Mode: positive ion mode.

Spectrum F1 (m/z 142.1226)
58.0651;5(C3H8N+ (C5H8O lost)) 83.0490;5(C5H7O+ (C3H9N lost)) 84.0805;19(C5H10N+ (C3H6O lost)) 98.0598;4(C5H8NO+ (C3H8 lost)) 99.0809;11(C6H11O+ (C2H5N lost)) 122.0424;7 124.1121;4(C8H14N+ (H2O lost)) 140.0534;5 142.1229;100(C8H16NO+ (precursor))
Result: Ion formula C8H16NO+; adduct and structure open. Observed at 1.4 min.

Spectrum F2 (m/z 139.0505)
66.0336;6(C4H4N+ (C2H3NO2 lost)) 68.0368;3 68.0491;3 93.0449;44(C5H5N2+ (CH2O2 lost)) 94.0495;2 95.0606;19(C5H7N2+ (CO2 lost)) 97.0398;2(C4H5N2O+ (C2H2O lost)) 121.0399;100(C6H5N2O+ (H2O lost)) 122.0435;8 139.0503;71(C6H7N2O2+ (precursor))
Result: Putatively Urocanic acid (C6H6N2O2, [M+H]+): O=C(O)C=Cc1cnc[nH]1. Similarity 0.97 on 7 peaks. Observed at 1.4 min.

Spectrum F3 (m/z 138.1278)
77.0386;5 79.0540;5(C6H7+ (C3H9N lost)) 91.0543;3 93.0700;7(C7H9+ (C2H7N lost)) 96.0810;5(C6H10N+ (C3H6 lost)) 97.0651;37 105.0699;4 121.1014;39(C9H13+ (NH3 lost)) 122.1041;5 138.1282;100(C9H16N+ (precursor))
Result: Ion C9H16N+, likely [M+H]+ of C9H15N; structure open. Observed at 5.3 min.

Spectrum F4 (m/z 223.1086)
66.0335;4(C4H4N+) 85.0644;2(C5H9O+) 93.0449;20(C5H5N2+) 94.0478;2 95.0604;4(C5H7N2+) 121.0400;18(C6H5N2O+) 139.0504;100(C6H7N2O2+ (C5H8O lost)) 140.0536;8 205.0976;2(C11H13N2O2+ (H2O lost)) 223.1083;57(C11H15N2O3+ (precursor))
Result: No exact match. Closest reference: a known compound, CCCCC(=O)NC(Cc1c[nH]cn1)C(=O)O ([M+H]+ 240.1343), shifted by -17.0265 (-H3N). 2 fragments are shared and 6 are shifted. That gives C11H15N2O3+. The scaffold is a hypothesis. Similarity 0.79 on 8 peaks. Observed at 5.2 min.

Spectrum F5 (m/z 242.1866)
84.0811;14(C5H10N+) 85.0395;9(C3H5N2O+) 86.0964;9(C5H12N+) 113.1077;7(C6H13N2+) 141.1026;21(C7H13N2O+) 169.0973;7(C8H13N2O2+ (C4H11N lost)) 197.1652;25(C11H21N2O+ (CH3NO lost)) 225.1602;100(C12H21N2O2+ (NH3 lost)) 226.1639;13 242.1867;36(C12H24N3O2+ (precursor))
Result: Ion C12H24N3O2+, likely [M+H]+ of C12H23N3O2; structure open. Observed at 5.5 min.
Candidates for C12H23N3O2 [M+H]+, with the chance of each: 3-(4-aminobutyl)-6-(2-methylpropyl)piperazine-2,5-dione, CC(C)CC1NC(=O)C(CCCCN)NC1=O (0.40); 3-(4-aminobutyl)-6-[(2S)-butan-2-yl]piperazine-2,5-dione, CCC(C)C1NC(=O)C(CCCCN)NC1=O (in silico) (0.10); not listed (0.50)

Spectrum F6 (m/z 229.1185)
72.0807;87(C4H10N+) 84.0443;65(C4H6NO+) 116.0703;6(C5H10NO2+) 118.0865;32(C5H12NO2+) 138.0911;11(C8H12NO+ (C2H5NO3 lost)) 155.1177;7(C8H15N2O+ (C2H2O3 lost)) 169.0974;9(C8H13N2O2+ (C2H4O2 lost)) 183.1133;100(C9H15N2O2+ (CH2O2 lost)) 184.1162;9 211.1091;11
Result: Ion formula C10H17N2O4+; adduct and structure open. Observed at 5.9 min.
Candidates for C10H16N2O4 [M+H]+, with the chance of each: Pyroglutamylvaline, CC(C)C(NC(=O)C1CCC(=O)N1)C(=O)O (0.29); 3-(3,6-dioxo-5-propan-2-ylpiperazin-2-yl)propanoic acid, CC(C)C1NC(=O)C(CCC(=O)O)NC1=O (0.07); not listed (0.64)

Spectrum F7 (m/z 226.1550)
70.0651;21(C4H8N+) 84.0808;10(C5H10N+) 125.0709;11(C6H9N2O+) 153.0655;4 154.0736;3 181.1337;6(C10H17N2O+ (CH3NO lost)) 209.1286;100(C11H17N2O2+ (NH3 lost)) 210.1320;12 211.1432;5 226.1552;31(C11H20N3O2+ (precursor))
Result: Ion C11H20N3O2+, likely [M+H]+ of C11H19N3O2; structure open. Observed at 2.6 min.
Candidates for C11H19N3O2 [M+H]+, with the chance of each: NCCCCC1NC(=O)C2CCCN2C1=O (0.30); not listed (0.70)

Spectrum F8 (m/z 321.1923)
72.0808;100(C4H10N+) 110.0712;13(C5H8N3+) 114.0916;91(C6H12NO+) 115.0958;9 118.0866;47(C5H12NO2+) 142.0866;37(C7H12NO2+) 160.0971;52(C7H14NO3+) 194.1290;7(C10H16N3O+) 250.1191;9(C12H16N3O3+ (C4H9N lost)) 321.1927;57(C16H25N4O3+ (precursor))
Result: Ion C16H25N4O3+, likely [M+H]+ of C16H24N4O3; structure open. Observed at 5.8 min.

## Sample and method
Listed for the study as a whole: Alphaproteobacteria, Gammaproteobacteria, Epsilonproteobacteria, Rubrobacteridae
Mass spectrometer: maXis
Extract: acetone extract of biomass
Material: bacterial cells
Method: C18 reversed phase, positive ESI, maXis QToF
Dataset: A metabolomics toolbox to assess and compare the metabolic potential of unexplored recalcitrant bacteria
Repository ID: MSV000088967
